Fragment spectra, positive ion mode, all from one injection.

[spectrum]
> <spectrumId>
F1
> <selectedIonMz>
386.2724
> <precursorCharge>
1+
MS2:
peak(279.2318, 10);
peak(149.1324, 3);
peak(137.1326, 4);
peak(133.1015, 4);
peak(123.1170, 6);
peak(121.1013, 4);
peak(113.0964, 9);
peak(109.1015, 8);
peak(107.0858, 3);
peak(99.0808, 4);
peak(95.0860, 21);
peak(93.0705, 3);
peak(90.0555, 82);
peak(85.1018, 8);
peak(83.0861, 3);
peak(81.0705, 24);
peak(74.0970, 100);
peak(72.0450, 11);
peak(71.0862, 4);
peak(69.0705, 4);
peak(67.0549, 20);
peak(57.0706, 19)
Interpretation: Ion formula probably C21H40NO3S+. Eluted at 586 s.
Peak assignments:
- 57.0706 = C4H9+
- 67.0549 = C5H7+
- 72.0450 = C3H6NO+
- 74.0970 = C4H12N+
- 81.0705 = C6H9+
- 85.1018 = C6H13+
- 90.0555 = C3H8NO2+
- 95.0860 = C7H11+
- 109.1015 = C8H13+
- 113.0964 = C7H13O+
- 123.1170 = C9H15+
- 133.1015 = C10H13+
- 137.1326 = C10H17+
- 279.2318 = C18H31O2+ (C3H9NOS lost)

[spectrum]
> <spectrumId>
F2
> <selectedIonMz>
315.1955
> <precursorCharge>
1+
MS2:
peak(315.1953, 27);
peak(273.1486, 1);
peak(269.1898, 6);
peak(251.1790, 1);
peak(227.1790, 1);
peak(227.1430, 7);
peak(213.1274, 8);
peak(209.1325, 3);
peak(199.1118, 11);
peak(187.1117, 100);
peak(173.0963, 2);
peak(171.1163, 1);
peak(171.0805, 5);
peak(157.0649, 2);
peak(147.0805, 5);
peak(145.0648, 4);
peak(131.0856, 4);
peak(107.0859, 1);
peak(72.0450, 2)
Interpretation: C20H26O3, seen as [M+H]+. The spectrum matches 1,4a-dimethyl-9-oxo-7-propan-2-yl-3,4,10,10a-tetrahydro-2H-phenanthrene-1-carboxylic acid, CC(C)c1ccc2c(c1)C(=O)CC1C(C)(C(=O)O)CCCC21C (MSI level 2). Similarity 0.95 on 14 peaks. Eluted at 588 s.
Peak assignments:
- 131.0856 = C10H11+ (C10H16O3 lost)
- 145.0648 = C10H9O+ (C10H18O2 lost)
- 147.0805 = C10H11O+ (C10H16O2 lost)
- 171.0805 = C12H11O+ (C8H16O2 lost)
- 173.0963 = C12H13O+ (C8H14O2 lost)
- 187.1117 = C13H15O+ (C7H12O2 lost)
- 199.1118 = C14H15O+ (C6H12O2 lost)
- 209.1325 = C16H17+ (C4H10O3 lost)
- 213.1274 = C15H17O+ (C5H10O2 lost)
- 227.1430 = C16H19O+ (C4H8O2 lost)
- 273.1486 = C17H21O3+ (C3H6 lost)
- 315.1953 = C20H27O3+ precursor

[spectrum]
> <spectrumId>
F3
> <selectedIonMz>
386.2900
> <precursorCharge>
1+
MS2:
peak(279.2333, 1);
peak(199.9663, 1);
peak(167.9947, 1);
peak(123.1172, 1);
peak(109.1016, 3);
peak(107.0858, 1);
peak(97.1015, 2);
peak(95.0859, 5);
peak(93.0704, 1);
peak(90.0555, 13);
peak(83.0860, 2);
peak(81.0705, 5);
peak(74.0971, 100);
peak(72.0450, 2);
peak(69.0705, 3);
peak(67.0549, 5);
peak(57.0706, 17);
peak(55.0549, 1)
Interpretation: Likely formula C21H39NO5 ([M+H]+, ion C21H40NO5+). Likely class: Carboxylic acids and derivatives. Eluted at 588 s.
Peak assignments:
- 57.0706 = C4H9+
- 67.0549 = C5H7+
- 74.0971 = C4H12N+
- 81.0705 = C6H9+
- 90.0555 = C3H8NO2+
- 95.0859 = C7H11+

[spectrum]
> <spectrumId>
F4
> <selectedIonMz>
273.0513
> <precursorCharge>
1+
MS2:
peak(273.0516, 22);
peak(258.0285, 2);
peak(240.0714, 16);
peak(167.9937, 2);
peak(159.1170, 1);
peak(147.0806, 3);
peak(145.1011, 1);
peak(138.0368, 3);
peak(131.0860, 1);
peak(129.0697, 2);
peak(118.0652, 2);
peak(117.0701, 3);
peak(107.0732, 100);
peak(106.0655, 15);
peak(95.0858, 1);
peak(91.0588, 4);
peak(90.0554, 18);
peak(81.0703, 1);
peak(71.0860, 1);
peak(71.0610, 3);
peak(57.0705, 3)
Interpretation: Likely formula C14H12N2S2 ([M+H]+, ion C14H13N2S2+). Likely class: Benzothiazoles. Eluted at 590 s.
Peak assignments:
- 106.0655 = C7H8N+ (C7H5NS2 lost)
- 107.0732 = C7H9N+•
- 240.0714 = C14H12N2S+•
- 273.0516 = C14H13N2S2+ precursor

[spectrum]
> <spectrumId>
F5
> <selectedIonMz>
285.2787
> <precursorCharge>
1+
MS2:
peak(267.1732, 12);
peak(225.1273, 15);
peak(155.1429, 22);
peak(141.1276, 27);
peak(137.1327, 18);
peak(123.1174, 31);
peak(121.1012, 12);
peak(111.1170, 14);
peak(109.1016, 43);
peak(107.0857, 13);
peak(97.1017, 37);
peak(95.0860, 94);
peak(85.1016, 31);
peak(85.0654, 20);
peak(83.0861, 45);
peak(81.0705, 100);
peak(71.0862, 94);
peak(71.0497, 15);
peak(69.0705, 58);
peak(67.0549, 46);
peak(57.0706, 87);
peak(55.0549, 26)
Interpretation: Likely formula C18H36O2 ([M+H]+, ion C18H37O2+). Eluted at 590 s.
Peak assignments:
- 55.0549 = C4H7+
- 57.0706 = C4H9+
- 67.0549 = C5H7+
- 69.0705 = C5H9+
- 71.0497 = C4H7O+
- 71.0862 = C5H11+
- 81.0705 = C6H9+
- 83.0861 = C6H11+
- 85.0654 = C5H9O+
- 85.1016 = C6H13+
- 95.0860 = C7H11+ (C11H26O2 lost)
- 97.1017 = C7H13+ (C11H24O2 lost)
- 107.0857 = C8H11+ (C10H26O2 lost)
- 109.1016 = C8H13+ (C10H24O2 lost)
- 111.1170 = C8H15+ (C10H22O2 lost)
- 121.1012 = C9H13+ (C9H24O2 lost)
- 123.1174 = C9H15+ (C9H22O2 lost)
- 137.1327 = C10H17+ (C8H20O2 lost)
- 141.1276 = C9H17O+ (C9H20O lost)
- 155.1429 = C10H19O+ (C8H18O lost)

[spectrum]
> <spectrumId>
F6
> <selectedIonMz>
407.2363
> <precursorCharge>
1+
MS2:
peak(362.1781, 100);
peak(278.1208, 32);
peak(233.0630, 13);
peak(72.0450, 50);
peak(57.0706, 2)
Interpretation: No confident match or formula. Eluted at 591 s.

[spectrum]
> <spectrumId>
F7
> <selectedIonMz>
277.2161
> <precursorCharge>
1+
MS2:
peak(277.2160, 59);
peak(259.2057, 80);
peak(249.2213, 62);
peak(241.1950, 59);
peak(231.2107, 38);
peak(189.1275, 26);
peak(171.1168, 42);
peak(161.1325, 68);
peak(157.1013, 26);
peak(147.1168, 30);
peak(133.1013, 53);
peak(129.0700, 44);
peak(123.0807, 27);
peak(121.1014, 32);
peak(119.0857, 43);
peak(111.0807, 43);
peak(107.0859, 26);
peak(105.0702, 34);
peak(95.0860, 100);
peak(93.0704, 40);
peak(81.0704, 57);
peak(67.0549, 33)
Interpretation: Ion formula C18H29O2+; adduct and structure open. Eluted at 592 s.
Peak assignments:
- 67.0549 = C5H7+
- 81.0704 = C6H9+ (C12H20O2 lost)
- 93.0704 = C7H9+ (C11H20O2 lost)
- 95.0860 = C7H11+ (C11H18O2 lost)
- 105.0702 = C8H9+ (C10H20O2 lost)
- 107.0859 = C8H11+ (C10H18O2 lost)
- 111.0807 = C7H11O+ (C11H18O lost)
- 119.0857 = C9H11+ (C9H18O2 lost)
- 121.1014 = C9H13+ (C9H16O2 lost)
- 123.0807 = C8H11O+ (C10H18O lost)
- 129.0700 = C10H9+ (C8H20O2 lost)
- 133.1013 = C10H13+ (C8H16O2 lost)
- 147.1168 = C11H15+ (C7H14O2 lost)
- 161.1325 = C12H17+ (C6H12O2 lost)
- 189.1275 = C13H17O+ (C5H12O lost)
- 231.2107 = C17H27+ (CH2O2 lost)
- 241.1950 = C18H25+ (2 H2O lost)
- 249.2213 = C17H29O+ (CO lost)
- 259.2057 = C18H27O+ (H2O lost)
- 277.2160 = C18H29O2+ precursor

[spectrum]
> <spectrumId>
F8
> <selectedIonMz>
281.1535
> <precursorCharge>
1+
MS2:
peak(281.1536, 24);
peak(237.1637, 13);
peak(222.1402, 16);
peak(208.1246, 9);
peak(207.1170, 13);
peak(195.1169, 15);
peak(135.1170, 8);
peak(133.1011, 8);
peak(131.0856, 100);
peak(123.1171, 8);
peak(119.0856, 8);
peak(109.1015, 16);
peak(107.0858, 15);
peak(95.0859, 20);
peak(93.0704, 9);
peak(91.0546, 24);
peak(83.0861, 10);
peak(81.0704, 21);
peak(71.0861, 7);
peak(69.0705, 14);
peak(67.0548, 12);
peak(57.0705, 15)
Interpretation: Ion formula C19H21O2+; adduct and structure open. Eluted at 593 s.
Peak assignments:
- 57.0705 = C4H9+
- 67.0548 = C5H7+
- 69.0705 = C5H9+
- 71.0861 = C5H11+
- 81.0704 = C6H9+
- 83.0861 = C6H11+ (C13H10O2 lost)
- 91.0546 = C7H7+ (C12H14O2 lost)
- 93.0704 = C7H9+ (C12H12O2 lost)
- 95.0859 = C7H11+ (C12H10O2 lost)
- 107.0858 = C8H11+ (C11H10O2 lost)
- 109.1015 = C8H13+ (C11H8O2 lost)
- 119.0856 = C9H11+ (C10H10O2 lost)
- 123.1171 = C9H15+ (C10H6O2 lost)
- 131.0856 = C10H11+ (C9H10O2 lost)
- 133.1011 = C10H13+ (C9H8O2 lost)
- 135.1170 = C10H15+ (C9H6O2 lost)
- 195.1169 = C15H15+ (C4H6O2 lost)
- 207.1170 = C16H15+ (C3H6O2 lost)
- 222.1402 = C17H18+•
- 237.1637 = C18H21+ (CO2 lost)
- 281.1536 = C19H21O2+ precursor

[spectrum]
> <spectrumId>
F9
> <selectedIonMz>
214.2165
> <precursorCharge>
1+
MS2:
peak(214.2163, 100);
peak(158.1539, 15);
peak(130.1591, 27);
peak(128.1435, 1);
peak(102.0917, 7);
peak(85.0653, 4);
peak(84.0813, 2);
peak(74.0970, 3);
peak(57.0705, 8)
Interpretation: Likely formula C13H27NO ([M+H]+, ion C13H28NO+). Eluted at 593 s.
Peak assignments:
- 57.0705 = C4H9+ (C9H19NO lost)
- 74.0970 = C4H12N+ (C9H16O lost)
- 84.0813 = C5H10N+ (C8H18O lost)
- 85.0653 = C5H9O+ (C8H19N lost)
- 102.0917 = C5H12NO+ (C8H16 lost)
- 130.1591 = C8H20N+ (C5H8O lost)
- 158.1539 = C9H20NO+ (C4H8 lost)
- 214.2163 = C13H28NO+ precursor
Structure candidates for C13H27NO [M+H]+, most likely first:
- N,N-dibutylpentanamide, CCCCC(=O)N(CCCC)CCCC (0.17)
- something else (0.83)

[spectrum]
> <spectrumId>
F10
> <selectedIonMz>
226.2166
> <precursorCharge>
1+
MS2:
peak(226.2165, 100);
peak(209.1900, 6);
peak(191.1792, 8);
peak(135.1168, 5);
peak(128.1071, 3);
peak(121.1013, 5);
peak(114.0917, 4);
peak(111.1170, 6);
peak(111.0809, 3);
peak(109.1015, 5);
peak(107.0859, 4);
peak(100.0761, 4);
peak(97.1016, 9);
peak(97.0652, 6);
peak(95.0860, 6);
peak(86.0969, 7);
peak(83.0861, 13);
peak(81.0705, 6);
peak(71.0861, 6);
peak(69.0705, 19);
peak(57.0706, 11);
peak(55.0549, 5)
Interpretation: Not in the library, but it fragments like FA 18:1 amide offset by -56.0626 = -C4H8. (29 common, 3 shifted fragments) So [M+H]+ of C14H27NO. Suggests C4H8 fewer (shorter chain). The scaffold is a hypothesis. Eluted at 596 s.
Peak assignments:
- 55.0549 = C4H7+ (C10H21NO lost)
- 57.0706 = C4H9+ (C10H19NO lost)
- 69.0705 = C5H9+ (C9H19NO lost)
- 71.0861 = C5H11+ (C9H17NO lost)
- 81.0705 = C6H9+ (C8H19NO lost)
- 83.0861 = C6H11+ (C8H17NO lost)
- 86.0969 = C5H12N+ (C9H16O lost)
- 95.0860 = C7H11+ (C7H17NO lost)
- 97.0652 = C6H9O+ (C8H19N lost)
- 97.1016 = C7H13+ (C7H15NO lost)
- 100.0761 = C5H10NO+ (C9H18 lost)
- 107.0859 = C8H11+ (C6H17NO lost)
- 109.1015 = C8H13+ (C6H15NO lost)
- 111.0809 = C7H11O+ (C7H17N lost)
- 111.1170 = C8H15+ (C6H13NO lost)
- 114.0917 = C6H12NO+ (C8H16 lost)
- 121.1013 = C9H13+ (C5H15NO lost)
- 128.1071 = C7H14NO+ (C7H14 lost)
- 191.1792 = C14H23+ (H2O + NH3 lost)
- 209.1900 = C14H25O+ (NH3 lost)
- 226.2165 = C14H28NO+ precursor

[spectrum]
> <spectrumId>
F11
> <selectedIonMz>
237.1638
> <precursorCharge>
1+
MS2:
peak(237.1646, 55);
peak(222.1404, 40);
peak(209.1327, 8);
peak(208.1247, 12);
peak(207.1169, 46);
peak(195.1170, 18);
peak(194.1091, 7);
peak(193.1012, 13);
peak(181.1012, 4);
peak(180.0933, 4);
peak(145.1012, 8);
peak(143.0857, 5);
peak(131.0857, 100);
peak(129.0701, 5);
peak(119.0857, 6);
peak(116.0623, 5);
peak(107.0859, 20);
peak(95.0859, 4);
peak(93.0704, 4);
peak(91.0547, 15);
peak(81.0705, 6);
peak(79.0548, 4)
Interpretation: Ion formula C18H21+; adduct and structure open. Eluted at 597 s.
Peak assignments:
- 81.0705 = C6H9+ (C12H12 lost)
- 91.0547 = C7H7+ (C11H14 lost)
- 93.0704 = C7H9+ (C11H12 lost)
- 95.0859 = C7H11+ (C11H10 lost)
- 107.0859 = C8H11+ (C10H10 lost)
- 119.0857 = C9H11+ (C9H10 lost)
- 129.0701 = C10H9+ (C8H12 lost)
- 131.0857 = C10H11+ (C8H10 lost)
- 143.0857 = C11H11+ (C7H10 lost)
- 145.1012 = C11H13+ (C7H8 lost)
- 181.1012 = C14H13+ (C4H8 lost)
- 193.1012 = C15H13+ (C3H8 lost)
- 195.1170 = C15H15+ (C3H6 lost)
- 207.1169 = C16H15+ (C2H6 lost)
- 208.1247 = C16H16+•
- 209.1327 = C16H17+ (C2H4 lost)
- 222.1404 = C17H18+•
- 237.1646 = C18H21+ precursor

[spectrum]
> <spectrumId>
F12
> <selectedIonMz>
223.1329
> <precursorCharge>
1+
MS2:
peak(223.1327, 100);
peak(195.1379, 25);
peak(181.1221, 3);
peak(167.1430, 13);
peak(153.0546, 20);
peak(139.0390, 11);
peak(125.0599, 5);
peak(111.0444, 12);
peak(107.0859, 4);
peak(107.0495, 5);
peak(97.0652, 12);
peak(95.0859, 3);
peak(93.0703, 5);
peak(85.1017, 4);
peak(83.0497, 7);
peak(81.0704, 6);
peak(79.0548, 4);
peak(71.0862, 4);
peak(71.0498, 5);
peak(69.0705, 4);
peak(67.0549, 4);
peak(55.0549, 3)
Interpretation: Ion formula C13H19O3+; adduct and structure open. Eluted at 597 s.
Peak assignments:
- 55.0549 = C4H7+ (C9H12O3 lost)
- 67.0549 = C5H7+ (C8H12O3 lost)
- 69.0705 = C5H9+ (C8H10O3 lost)
- 71.0498 = C4H7O+ (C9H12O2 lost)
- 71.0862 = C5H11+ (C8H8O3 lost)
- 79.0548 = C6H7+ (C7H12O3 lost)
- 81.0704 = C6H9+ (C7H10O3 lost)
- 83.0497 = C5H7O+ (C8H12O2 lost)
- 85.1017 = C6H13+ (C7H6O3 lost)
- 93.0703 = C7H9+ (C6H10O3 lost)
- 95.0859 = C7H11+ (C6H8O3 lost)
- 97.0652 = C6H9O+ (C7H10O2 lost)
- 107.0495 = C7H7O+ (C6H12O2 lost)
- 107.0859 = C8H11+ (C5H8O3 lost)
- 111.0444 = C6H7O2+ (C7H12O lost)
- 125.0599 = C7H9O2+ (C6H10O lost)
- 139.0390 = C7H7O3+ (C6H12 lost)
- 153.0546 = C8H9O3+ (C5H10 lost)
- 167.1430 = C11H19O+ (C2O2 lost)
- 181.1221 = C11H17O2+ (C2H2O lost)
- 195.1379 = C12H19O2+ (CO lost)
- 223.1327 = C13H19O3+ precursor

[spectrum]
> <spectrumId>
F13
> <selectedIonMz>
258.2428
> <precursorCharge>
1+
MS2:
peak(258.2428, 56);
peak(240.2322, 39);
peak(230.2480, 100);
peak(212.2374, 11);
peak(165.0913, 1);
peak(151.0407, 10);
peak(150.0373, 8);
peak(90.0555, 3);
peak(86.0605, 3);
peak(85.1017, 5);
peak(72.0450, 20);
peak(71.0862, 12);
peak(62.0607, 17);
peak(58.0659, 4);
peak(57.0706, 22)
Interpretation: Likely formula C15H31NO2 ([M+H]+, ion C15H32NO2+). Likely class: Carboxylic acids and derivatives. Eluted at 598 s.
Peak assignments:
- 57.0706 = C4H9+
- 58.0659 = C3H8N+
- 62.0607 = C2H8NO+ (C13H24O lost)
- 71.0862 = C5H11+ (C10H21NO2 lost)
- 72.0450 = C3H6NO+ (C12H26O lost)
- 85.1017 = C6H13+ (C9H19NO2 lost)
- 212.2374 = C14H30N+ (CH2O2 lost)
- 230.2480 = C14H32NO+ (CO lost)
- 240.2322 = C15H30NO+ (H2O lost)
- 258.2428 = C15H32NO2+ precursor
Structure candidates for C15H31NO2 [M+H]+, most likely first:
- CCCCCCCCCCCCN(C=O)CCO (in silico) (0.20)
- something else (0.80)

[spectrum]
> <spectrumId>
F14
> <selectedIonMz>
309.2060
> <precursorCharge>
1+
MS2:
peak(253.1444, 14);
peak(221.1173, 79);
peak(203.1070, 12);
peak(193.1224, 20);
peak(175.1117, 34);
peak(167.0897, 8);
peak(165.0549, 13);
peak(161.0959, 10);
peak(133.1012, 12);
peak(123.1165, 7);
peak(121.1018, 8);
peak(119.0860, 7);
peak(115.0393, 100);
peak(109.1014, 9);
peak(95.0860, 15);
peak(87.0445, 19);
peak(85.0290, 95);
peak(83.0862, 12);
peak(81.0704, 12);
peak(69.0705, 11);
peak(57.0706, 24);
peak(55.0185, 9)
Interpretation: Ion formula C18H29O4+; adduct and structure open. Eluted at 599 s.
Peak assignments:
- 55.0185 = C3H3O+
- 57.0706 = C4H9+
- 69.0705 = C5H9+
- 81.0704 = C6H9+
- 83.0862 = C6H11+
- 85.0290 = C4H5O2+
- 87.0445 = C4H7O2+
- 95.0860 = C7H11+
- 109.1014 = C8H13+
- 115.0393 = C5H7O3+ (C13H22O lost)
- 119.0860 = C9H11+ (C9H18O4 lost)
- 121.1018 = C9H13+ (C9H16O4 lost)
- 123.1165 = C9H15+ (C9H14O4 lost)
- 133.1012 = C10H13+ (C8H16O4 lost)
- 161.0959 = C11H13O+ (C7H16O3 lost)
- 165.0549 = C9H9O3+ (C9H20O lost)
- 175.1117 = C12H15O+ (C6H14O3 lost)
- 193.1224 = C12H17O2+ (C6H12O2 lost)
- 221.1173 = C13H17O3+ (C5H12O lost)
- 253.1444 = C14H21O4+ (C4H8 lost)

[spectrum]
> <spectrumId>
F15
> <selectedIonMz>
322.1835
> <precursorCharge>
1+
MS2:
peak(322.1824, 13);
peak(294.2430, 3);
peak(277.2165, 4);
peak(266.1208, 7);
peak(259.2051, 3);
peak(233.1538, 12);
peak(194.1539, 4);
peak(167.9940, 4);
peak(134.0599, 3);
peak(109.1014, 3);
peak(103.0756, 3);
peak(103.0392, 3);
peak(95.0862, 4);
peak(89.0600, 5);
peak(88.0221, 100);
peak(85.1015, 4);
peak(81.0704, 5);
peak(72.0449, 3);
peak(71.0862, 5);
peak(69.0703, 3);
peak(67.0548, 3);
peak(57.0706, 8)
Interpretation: Likely formula C18H27NO2S ([M+H]+, ion C18H28NO2S+). Eluted at 599 s.
Peak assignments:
- 57.0706 = C4H9+
- 71.0862 = C5H11+
- 81.0704 = C6H9+
- 88.0221 = C3H6NS+
- 95.0862 = C7H11+
- 233.1538 = C15H21O2+ (C3H7NS lost)
- 322.1824 = C18H28NO2S+ precursor

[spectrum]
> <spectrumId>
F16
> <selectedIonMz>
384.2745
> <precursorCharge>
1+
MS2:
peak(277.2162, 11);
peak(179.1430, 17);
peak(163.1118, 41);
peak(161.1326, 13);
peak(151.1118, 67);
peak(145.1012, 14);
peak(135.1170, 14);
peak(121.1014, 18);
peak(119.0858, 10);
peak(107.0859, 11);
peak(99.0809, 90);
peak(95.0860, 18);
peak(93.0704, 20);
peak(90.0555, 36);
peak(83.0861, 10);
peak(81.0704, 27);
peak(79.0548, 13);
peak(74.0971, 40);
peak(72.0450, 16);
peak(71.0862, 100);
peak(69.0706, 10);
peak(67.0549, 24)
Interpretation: Ion formula C21H38NO5+; adduct and structure open. Eluted at 600 s.
Peak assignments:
- 67.0549 = C5H7+
- 69.0706 = C5H9+
- 71.0862 = C5H11+
- 72.0450 = C3H6NO+
- 74.0971 = C4H12N+
- 79.0548 = C6H7+
- 81.0704 = C6H9+
- 83.0861 = C6H11+
- 90.0555 = C3H8NO2+
- 93.0704 = C7H9+
- 95.0860 = C7H11+
- 99.0809 = C6H11O+
- 107.0859 = C8H11+
- 119.0858 = C9H11+
- 121.1014 = C9H13+
- 135.1170 = C10H15+
- 145.1012 = C11H13+
- 151.1118 = C10H15O+
- 161.1326 = C12H17+
- 163.1118 = C11H15O+
- 179.1430 = C12H19O+
- 277.2162 = C18H29O2+ (C3H9NO3 lost)

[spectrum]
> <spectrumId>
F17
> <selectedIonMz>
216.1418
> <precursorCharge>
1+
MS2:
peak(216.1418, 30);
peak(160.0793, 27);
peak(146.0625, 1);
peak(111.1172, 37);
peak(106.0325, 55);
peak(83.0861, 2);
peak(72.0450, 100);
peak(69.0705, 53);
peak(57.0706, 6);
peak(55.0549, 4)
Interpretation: Likely formula C11H21NOS ([M+H]+, ion C11H22NOS+). Eluted at 603 s.
Peak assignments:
- 55.0549 = C4H7+ (C7H15NOS lost)
- 57.0706 = C4H9+ (C7H13NOS lost)
- 69.0705 = C5H9+ (C6H13NOS lost)
- 72.0450 = C3H6NO+ (C8H16S lost)
- 106.0325 = C3H8NOS+ (C8H14 lost)
- 111.1172 = C8H15+ (C3H7NOS lost)
- 160.0793 = C7H14NOS+ (C4H8 lost)
- 216.1418 = C11H22NOS+ precursor

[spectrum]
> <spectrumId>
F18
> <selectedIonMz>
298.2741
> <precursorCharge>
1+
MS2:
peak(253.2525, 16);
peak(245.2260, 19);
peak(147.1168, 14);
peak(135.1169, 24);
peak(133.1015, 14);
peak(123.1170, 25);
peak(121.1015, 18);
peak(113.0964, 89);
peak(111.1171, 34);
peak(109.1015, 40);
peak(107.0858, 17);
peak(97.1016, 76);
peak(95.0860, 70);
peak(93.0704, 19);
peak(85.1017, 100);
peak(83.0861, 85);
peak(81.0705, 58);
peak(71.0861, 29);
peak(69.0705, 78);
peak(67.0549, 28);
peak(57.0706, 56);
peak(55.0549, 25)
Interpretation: Ion formula C18H36NO2+; adduct and structure open. Eluted at 603 s.
Peak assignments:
- 55.0549 = C4H7+
- 57.0706 = C4H9+
- 67.0549 = C5H7+
- 69.0705 = C5H9+
- 71.0861 = C5H11+
- 81.0705 = C6H9+
- 83.0861 = C6H11+
- 85.1017 = C6H13+
- 93.0704 = C7H9+
- 95.0860 = C7H11+
- 97.1016 = C7H13+
- 107.0858 = C8H11+ (C10H25NO2 lost)
- 109.1015 = C8H13+ (C10H23NO2 lost)
- 111.1171 = C8H15+ (C10H21NO2 lost)
- 113.0964 = C7H13O+ (C11H23NO lost)
- 121.1015 = C9H13+ (C9H23NO2 lost)
- 123.1170 = C9H15+ (C9H21NO2 lost)
- 133.1015 = C10H13+ (C8H23NO2 lost)
- 135.1169 = C10H15+ (C8H21NO2 lost)
- 147.1168 = C11H15+ (C7H21NO2 lost)
- 253.2525 = C17H33O+ (CH3NO lost)

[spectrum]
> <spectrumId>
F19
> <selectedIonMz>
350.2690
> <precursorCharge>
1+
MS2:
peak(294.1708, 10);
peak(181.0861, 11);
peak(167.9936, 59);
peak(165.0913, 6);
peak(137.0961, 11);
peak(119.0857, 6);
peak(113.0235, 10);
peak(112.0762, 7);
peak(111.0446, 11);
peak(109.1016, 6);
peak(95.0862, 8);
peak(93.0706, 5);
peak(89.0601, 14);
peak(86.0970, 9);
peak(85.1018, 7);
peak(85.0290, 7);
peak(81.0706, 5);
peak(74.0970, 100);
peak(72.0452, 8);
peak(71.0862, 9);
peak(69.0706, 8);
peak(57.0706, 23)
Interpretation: Ion formula C21H36NO3+; adduct and structure open. Eluted at 604 s.
Peak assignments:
- 57.0706 = C4H9+
- 69.0706 = C5H9+
- 71.0862 = C5H11+
- 72.0452 = C3H6NO+
- 74.0970 = C4H12N+
- 81.0706 = C6H9+
- 85.0290 = C4H5O2+
- 85.1018 = C6H13+
- 86.0970 = C5H12N+
- 93.0706 = C7H9+
- 95.0862 = C7H11+
- 109.1016 = C8H13+
- 111.0446 = C6H7O2+
- 112.0762 = C6H10NO+
- 113.0235 = C5H5O3+
- 119.0857 = C9H11+
- 137.0961 = C9H13O+
- 165.0913 = C10H13O2+ (C11H23NO lost)
- 181.0861 = C10H13O3+ (C11H23N lost)

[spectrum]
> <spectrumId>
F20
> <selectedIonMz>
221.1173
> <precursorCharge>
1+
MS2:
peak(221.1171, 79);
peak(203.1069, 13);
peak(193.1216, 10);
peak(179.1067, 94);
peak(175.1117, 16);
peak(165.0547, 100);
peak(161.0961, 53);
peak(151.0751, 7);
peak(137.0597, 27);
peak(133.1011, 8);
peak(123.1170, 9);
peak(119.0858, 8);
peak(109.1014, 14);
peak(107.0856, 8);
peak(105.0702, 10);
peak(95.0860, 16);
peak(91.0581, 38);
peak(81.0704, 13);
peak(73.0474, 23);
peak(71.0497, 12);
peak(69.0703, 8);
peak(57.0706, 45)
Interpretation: Ion formula C13H17O3+; adduct and structure open. Eluted at 604 s.
Peak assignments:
- 57.0706 = C4H9+ (C9H8O3 lost)
- 69.0703 = C5H9+ (C8H8O3 lost)
- 71.0497 = C4H7O+ (C9H10O2 lost)
- 81.0704 = C6H9+ (C7H8O3 lost)
- 95.0860 = C7H11+ (C6H6O3 lost)
- 105.0702 = C8H9+ (C5H8O3 lost)
- 107.0856 = C8H11+ (C5H6O3 lost)
- 109.1014 = C8H13+ (C5H4O3 lost)
- 119.0858 = C9H11+ (C4H6O3 lost)
- 123.1170 = C9H15+ (C4H2O3 lost)
- 133.1011 = C10H13+ (C3H4O3 lost)
- 137.0597 = C8H9O2+ (C5H8O lost)
- 151.0751 = C9H11O2+ (C4H6O lost)
- 161.0961 = C11H13O+ (C2H4O2 lost)
- 165.0547 = C9H9O3+ (C4H8 lost)
- 175.1117 = C12H15O+ (CH2O2 lost)
- 179.1067 = C11H15O2+ (C2H2O lost)
- 203.1069 = C13H15O2+ (H2O lost)
- 221.1171 = C13H17O3+ precursor

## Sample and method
Mass spectrometer: Q Exactive HF
Preparation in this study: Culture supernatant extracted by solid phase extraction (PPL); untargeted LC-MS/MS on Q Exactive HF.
This injection: material: culture supernatant; extract: solid phase extraction (PPL)
Project: Iron Oxidizing Bacteria Exo-Metabolomics
